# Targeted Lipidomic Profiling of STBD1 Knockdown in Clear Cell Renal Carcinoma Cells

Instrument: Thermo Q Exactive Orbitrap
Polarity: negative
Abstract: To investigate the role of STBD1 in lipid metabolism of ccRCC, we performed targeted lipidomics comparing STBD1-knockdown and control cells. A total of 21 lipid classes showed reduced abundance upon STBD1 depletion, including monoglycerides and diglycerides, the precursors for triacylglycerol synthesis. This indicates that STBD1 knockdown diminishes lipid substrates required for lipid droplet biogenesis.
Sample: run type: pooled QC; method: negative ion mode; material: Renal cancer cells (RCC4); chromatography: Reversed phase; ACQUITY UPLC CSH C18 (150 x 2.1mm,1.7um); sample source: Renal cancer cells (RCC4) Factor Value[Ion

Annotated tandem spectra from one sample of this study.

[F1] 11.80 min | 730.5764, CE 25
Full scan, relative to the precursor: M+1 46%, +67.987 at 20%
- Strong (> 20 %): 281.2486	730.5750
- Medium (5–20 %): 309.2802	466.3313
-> The ion is C41H81NO7P-.
Peak formulas, by exact mass: 281.2486: C18H33O2-; 309.2802: C20H37O2-; 466.3313: C23H49NO6P-; 730.5750: C41H81NO7P- precursor

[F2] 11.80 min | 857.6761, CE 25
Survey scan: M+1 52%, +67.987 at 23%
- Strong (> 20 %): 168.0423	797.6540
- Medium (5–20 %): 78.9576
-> [M+HCOO]- of SM 42:2;O2, C47H93N2O6P.
Peak formulas, by exact mass: 168.0423: C4H11NO4P-; 797.6540: C46H90N2O6P- (loss of C2H4O2)

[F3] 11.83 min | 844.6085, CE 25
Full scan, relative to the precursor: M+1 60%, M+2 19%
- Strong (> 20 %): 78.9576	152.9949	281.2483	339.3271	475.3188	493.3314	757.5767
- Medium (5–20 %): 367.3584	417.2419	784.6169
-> PS 18:1_22:0, C46H88NO10P, [M-H]-; phosphatidylserine by its class-specific fragments.
Peak formulas, by exact mass: 152.9949: C3H6O5P-; 281.2483: C18H33O2-; 339.3271: C22H43O2-; 367.3584: C24H47O2-; 417.2419: C21H38O6P-; 475.3188: C25H48O6P-; 493.3314: C28H48NO4P-•; 757.5767: C43H82O8P- (loss of C3H5NO2)

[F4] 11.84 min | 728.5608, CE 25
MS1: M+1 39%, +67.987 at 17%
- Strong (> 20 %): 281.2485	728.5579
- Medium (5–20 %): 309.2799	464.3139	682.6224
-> The ion is C41H79NO7P-.
Peak formulas, by exact mass: 281.2485: C18H33O2-; 309.2799: C20H37O2-; 464.3139: C23H47NO6P-; 728.5579: C41H79NO7P- precursor

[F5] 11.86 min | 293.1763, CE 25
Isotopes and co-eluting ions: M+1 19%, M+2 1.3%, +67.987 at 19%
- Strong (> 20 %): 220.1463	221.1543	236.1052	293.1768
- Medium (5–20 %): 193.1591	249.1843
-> The ion is C17H25O4-.
Peak formulas, by exact mass: 193.1591: C13H21O-; 220.1463: C14H20O2-•; 221.1543: C14H21O2- (loss of C3H4O2); 236.1052: C13H16O4-•; 293.1768: C17H25O4- precursor

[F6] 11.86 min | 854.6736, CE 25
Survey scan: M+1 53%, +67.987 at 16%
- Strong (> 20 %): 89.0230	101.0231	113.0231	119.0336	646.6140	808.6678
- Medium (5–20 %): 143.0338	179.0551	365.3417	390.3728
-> The ion is C49H92NO10-.
Peak formulas, by exact mass: 179.0551: C6H11O6-; 365.3417: C24H45O2-; 646.6140: C42H80NO3-; 808.6678: C48H90NO8- (loss of CH2O2)

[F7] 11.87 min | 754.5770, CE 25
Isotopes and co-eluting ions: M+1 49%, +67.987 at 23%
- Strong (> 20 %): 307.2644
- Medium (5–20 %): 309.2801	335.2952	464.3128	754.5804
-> [M-H]- of PE O-38:3, C43H82NO7P.
Peak formulas, by exact mass: 307.2644: C20H35O2-; 309.2801: C20H37O2-; 335.2952: C22H39O2-; 754.5804: C43H81NO7P- precursor

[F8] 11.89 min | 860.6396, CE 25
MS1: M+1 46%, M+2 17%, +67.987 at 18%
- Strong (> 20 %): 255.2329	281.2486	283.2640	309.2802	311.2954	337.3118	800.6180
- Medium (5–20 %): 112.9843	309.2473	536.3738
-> Level 3: PC 38:1 | C46H90NO8P | [M+HCOO]-.
Peak formulas, by exact mass: 255.2329: C16H31O2-; 281.2486: C18H33O2-; 283.2640: C18H35O2-; 309.2802: C20H37O2-; 311.2954: C20H39O2-; 337.3118: C22H41O2-; 800.6180: C45H87NO8P- (loss of C2H4O2)

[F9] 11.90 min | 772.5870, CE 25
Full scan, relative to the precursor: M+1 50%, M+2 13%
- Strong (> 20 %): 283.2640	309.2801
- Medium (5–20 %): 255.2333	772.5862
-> [M-H]- of PE 18:0_20:1, C43H84NO8P (rule-based lipid annotation).
Peak formulas, by exact mass: 255.2333: C16H31O2-; 283.2640: C18H35O2-; 309.2801: C20H37O2-; 772.5862: C43H83NO8P- precursor

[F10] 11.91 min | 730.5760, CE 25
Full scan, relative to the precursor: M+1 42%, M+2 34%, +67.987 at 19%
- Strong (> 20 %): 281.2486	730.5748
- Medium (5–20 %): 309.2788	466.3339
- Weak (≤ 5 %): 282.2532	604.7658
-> Likely formula C41H82NO7P ([M-H]-, ion C41H81NO7P-).
Peak formulas, by exact mass: 281.2486: C18H33O2-; 309.2788: C20H37O2-; 730.5748: C41H81NO7P- precursor

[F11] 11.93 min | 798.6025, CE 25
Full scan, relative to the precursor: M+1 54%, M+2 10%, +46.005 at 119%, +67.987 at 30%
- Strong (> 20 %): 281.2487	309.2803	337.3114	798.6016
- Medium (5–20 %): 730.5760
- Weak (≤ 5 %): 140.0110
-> [M-H]- of PE 40:2, C45H86NO8P (rule-based lipid annotation). Sum composition; the individual chains are not resolved.
Peak formulas, by exact mass: 140.0110: C2H7NO4P-; 281.2487: C18H33O2-; 309.2803: C20H37O2-; 337.3114: C22H41O2-; 730.5760: C41H81NO7P- (loss of C4H4O); 798.6016: C45H85NO8P- precursor

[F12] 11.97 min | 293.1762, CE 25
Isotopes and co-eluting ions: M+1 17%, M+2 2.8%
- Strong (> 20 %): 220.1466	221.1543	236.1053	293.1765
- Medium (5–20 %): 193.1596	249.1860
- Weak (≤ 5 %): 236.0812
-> The ion is C17H25O4-.
Peak formulas, by exact mass: 193.1596: C13H21O-; 220.1466: C14H20O2-•; 221.1543: C14H21O2- (loss of C3H4O2); 236.1053: C13H16O4-•; 249.1860: C16H25O2- (loss of CO2); 293.1765: C17H25O4- precursor

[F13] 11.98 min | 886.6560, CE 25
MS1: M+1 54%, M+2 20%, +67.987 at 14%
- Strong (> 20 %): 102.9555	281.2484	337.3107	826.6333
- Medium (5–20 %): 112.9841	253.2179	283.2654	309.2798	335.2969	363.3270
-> Level 3: PC 18:1_22:1 | C48H92NO8P | [M+HCOO]-.
Peak formulas, by exact mass: 253.2179: C16H29O2-; 281.2484: C18H33O2-; 309.2798: C20H37O2-; 337.3107: C22H41O2-; 363.3270: C24H43O2-; 826.6333: C47H89NO8P- (loss of C2H4O2)

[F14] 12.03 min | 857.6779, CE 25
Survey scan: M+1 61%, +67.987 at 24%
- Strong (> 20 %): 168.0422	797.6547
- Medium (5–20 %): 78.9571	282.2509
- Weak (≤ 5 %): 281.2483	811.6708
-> Fragments are those of a sphingomyelin. Mass fits SM 42:2;O2, C47H93N2O6P, as [M+HCOO]-.
Peak formulas, by exact mass: 168.0422: C4H11NO4P-; 281.2483: C18H33O2-; 797.6547: C46H90N2O6P- (loss of C2H4O2); 811.6708: C47H92N2O6P- (loss of CH2O2)

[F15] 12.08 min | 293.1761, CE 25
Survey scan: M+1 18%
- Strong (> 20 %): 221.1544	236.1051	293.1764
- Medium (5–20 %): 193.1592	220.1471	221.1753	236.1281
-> The ion is C17H25O4-.
Peak formulas, by exact mass: 193.1592: C13H21O-; 220.1471: C14H20O2-•; 221.1544: C14H21O2- (loss of C3H4O2); 236.1051: C13H16O4-•; 293.1764: C17H25O4- precursor

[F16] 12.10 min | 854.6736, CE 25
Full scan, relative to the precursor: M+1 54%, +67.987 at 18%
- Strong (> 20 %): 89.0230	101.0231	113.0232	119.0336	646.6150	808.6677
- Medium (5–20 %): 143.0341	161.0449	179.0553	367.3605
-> The ion is C49H92NO10-.
Peak formulas, by exact mass: 143.0341: C6H7O4-; 161.0449: C6H9O5-; 179.0553: C6H11O6-; 646.6150: C42H80NO3-; 808.6677: C48H90NO8- (loss of CH2O2)

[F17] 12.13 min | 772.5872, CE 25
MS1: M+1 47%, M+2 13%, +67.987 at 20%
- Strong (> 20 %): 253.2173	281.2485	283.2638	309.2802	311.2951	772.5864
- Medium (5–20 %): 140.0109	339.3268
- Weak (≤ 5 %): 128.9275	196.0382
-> [M-H]- of PE 38:1, C43H84NO8P (rule-based lipid annotation).
Peak formulas, by exact mass: 140.0109: C2H7NO4P-; 196.0382: C5H11NO5P-; 253.2173: C16H29O2-; 281.2485: C18H33O2-; 283.2638: C18H35O2-; 309.2802: C20H37O2-; 311.2951: C20H39O2-; 339.3268: C22H43O2-; 772.5864: C43H83NO8P- precursor

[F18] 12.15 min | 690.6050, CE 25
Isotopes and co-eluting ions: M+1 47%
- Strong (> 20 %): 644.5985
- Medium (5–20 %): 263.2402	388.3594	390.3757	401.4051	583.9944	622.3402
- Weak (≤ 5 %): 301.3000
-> The ion is C43H80NO5-.
Peak formulas, by exact mass: 388.3594: C26H46NO-; 644.5985: C42H78NO3- (loss of CH2O2)

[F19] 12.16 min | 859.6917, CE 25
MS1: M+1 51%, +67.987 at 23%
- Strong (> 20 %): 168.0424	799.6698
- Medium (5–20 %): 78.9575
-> sphingomyelin; SM 42:1;O2; C47H95N2O6P; [M+HCOO]-.
Peak formulas, by exact mass: 168.0424: C4H11NO4P-; 799.6698: C46H92N2O6P- (loss of C2H4O2)

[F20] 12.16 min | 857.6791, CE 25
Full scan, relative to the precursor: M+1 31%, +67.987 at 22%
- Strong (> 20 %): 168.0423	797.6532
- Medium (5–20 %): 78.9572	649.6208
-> [M+HCOO]- of SM 42:2;O2, C47H93N2O6P.
Peak formulas, by exact mass: 168.0423: C4H11NO4P-; 797.6532: C46H90N2O6P- (loss of C2H4O2)

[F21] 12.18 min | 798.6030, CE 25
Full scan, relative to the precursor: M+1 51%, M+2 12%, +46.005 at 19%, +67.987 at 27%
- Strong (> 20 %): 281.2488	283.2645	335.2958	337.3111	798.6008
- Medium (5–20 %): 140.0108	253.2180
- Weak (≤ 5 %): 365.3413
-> Lipid: PE 40:2 (C45H86NO8P, [M-H]-).
Peak formulas, by exact mass: 140.0108: C2H7NO4P-; 253.2180: C16H29O2-; 281.2488: C18H33O2-; 283.2645: C18H35O2-; 335.2958: C22H39O2-; 337.3111: C22H41O2-; 365.3413: C24H45O2-; 798.6008: C45H85NO8P- precursor

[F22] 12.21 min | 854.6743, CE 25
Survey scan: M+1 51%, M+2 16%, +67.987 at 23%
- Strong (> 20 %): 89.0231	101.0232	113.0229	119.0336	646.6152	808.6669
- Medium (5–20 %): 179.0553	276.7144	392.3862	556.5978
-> The ion is C49H92NO10-.
Peak formulas, by exact mass: 179.0553: C6H11O6-; 646.6152: C42H80NO3-; 808.6669: C48H90NO8- (loss of CH2O2)

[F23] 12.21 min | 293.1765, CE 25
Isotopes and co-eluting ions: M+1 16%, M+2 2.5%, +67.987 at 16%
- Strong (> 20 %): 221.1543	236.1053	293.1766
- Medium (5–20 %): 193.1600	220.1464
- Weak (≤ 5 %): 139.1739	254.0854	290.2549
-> Likely formula C17H26O4 ([M-H]-, ion C17H25O4-).
Candidates for C17H26O4 [M-H]-, with the chance of each: CC(C)(C)C1=CC(O)(CCC(=O)O)C=C(C(C)(C)C)C1=O, p=0.36; CCOC(=O)C1=CC(O)(C(C)(C)C)C(=O)C(C(C)(C)C)=C1, p=0.04; (3,5-ditert-butyl-4-hydroxyphenyl) 3-hydroxypropanoate, CC(C)(C)c1cc(OC(=O)CCO)cc(C(C)(C)C)c1O, p=0.04; not listed, p=0.56
Peak formulas, by exact mass: 193.1600: C13H21O-; 220.1464: C14H20O2-•; 221.1543: C14H21O2- (loss of C3H4O2); 236.1053: C13H16O4-•; 293.1766: C17H25O4- precursor

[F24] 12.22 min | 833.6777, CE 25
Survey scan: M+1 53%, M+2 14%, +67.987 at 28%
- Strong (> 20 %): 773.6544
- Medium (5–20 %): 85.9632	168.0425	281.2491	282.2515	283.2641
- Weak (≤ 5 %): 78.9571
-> Level 3: SM 40:0;O2 | C45H93N2O6P | [M+HCOO]-.
Peak formulas, by exact mass: 168.0425: C4H11NO4P-; 281.2491: C18H33O2-; 283.2641: C18H35O2-; 773.6544: C44H90N2O6P- (loss of C2H4O2)

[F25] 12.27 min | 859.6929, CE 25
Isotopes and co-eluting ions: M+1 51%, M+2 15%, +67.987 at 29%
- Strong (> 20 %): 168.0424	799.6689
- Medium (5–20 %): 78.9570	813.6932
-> SM 42:1;O2, C47H95N2O6P, [M+HCOO]-; sphingomyelin by its class-specific fragments.
Peak formulas, by exact mass: 168.0424: C4H11NO4P-; 799.6689: C46H92N2O6P- (loss of C2H4O2)

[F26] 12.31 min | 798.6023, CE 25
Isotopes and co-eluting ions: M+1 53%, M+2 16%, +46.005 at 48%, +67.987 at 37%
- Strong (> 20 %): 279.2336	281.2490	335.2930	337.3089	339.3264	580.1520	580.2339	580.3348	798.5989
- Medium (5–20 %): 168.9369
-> phosphatidylethanolamine; PE 18:2_22:0; C45H86NO8P; [M-H]-.
Peak formulas, by exact mass: 279.2336: C18H31O2-; 281.2490: C18H33O2-; 339.3264: C22H43O2-; 798.5989: C45H85NO8P- precursor

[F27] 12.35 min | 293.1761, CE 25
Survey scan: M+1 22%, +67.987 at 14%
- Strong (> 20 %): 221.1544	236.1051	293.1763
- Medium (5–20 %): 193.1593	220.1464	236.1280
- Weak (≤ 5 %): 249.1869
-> The ion is C17H25O4-.
Peak formulas, by exact mass: 193.1593: C13H21O-; 220.1464: C14H20O2-•; 221.1544: C14H21O2- (loss of C3H4O2); 236.1051: C13H16O4-•; 249.1869: C16H25O2- (loss of CO2); 293.1763: C17H25O4- precursor

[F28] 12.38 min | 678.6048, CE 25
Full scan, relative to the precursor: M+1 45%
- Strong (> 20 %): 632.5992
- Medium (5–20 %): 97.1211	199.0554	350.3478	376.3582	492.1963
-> The ion is C42H80NO5-.
Peak formulas, by exact mass: 376.3582: C25H46NO-; 632.5992: C41H78NO3- (loss of CH2O2)

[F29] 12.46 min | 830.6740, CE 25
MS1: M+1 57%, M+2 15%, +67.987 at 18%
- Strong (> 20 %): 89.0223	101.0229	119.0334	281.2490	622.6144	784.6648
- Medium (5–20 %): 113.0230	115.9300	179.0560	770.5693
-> The ion is C47H92NO10-.
Peak formulas, by exact mass: 179.0560: C6H11O6-; 281.2490: C18H33O2-; 622.6144: C40H80NO3-; 784.6648: C46H90NO8- (loss of CH2O2)

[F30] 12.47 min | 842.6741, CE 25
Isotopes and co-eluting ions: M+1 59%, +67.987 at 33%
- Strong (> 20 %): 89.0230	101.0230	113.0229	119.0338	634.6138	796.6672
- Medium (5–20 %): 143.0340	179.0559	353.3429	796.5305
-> The ion is C48H92NO10-.
Peak formulas, by exact mass: 143.0340: C6H7O4-; 179.0559: C6H11O6-; 353.3429: C23H45O2-; 634.6138: C41H80NO3-; 796.6672: C47H90NO8- (loss of CH2O2)
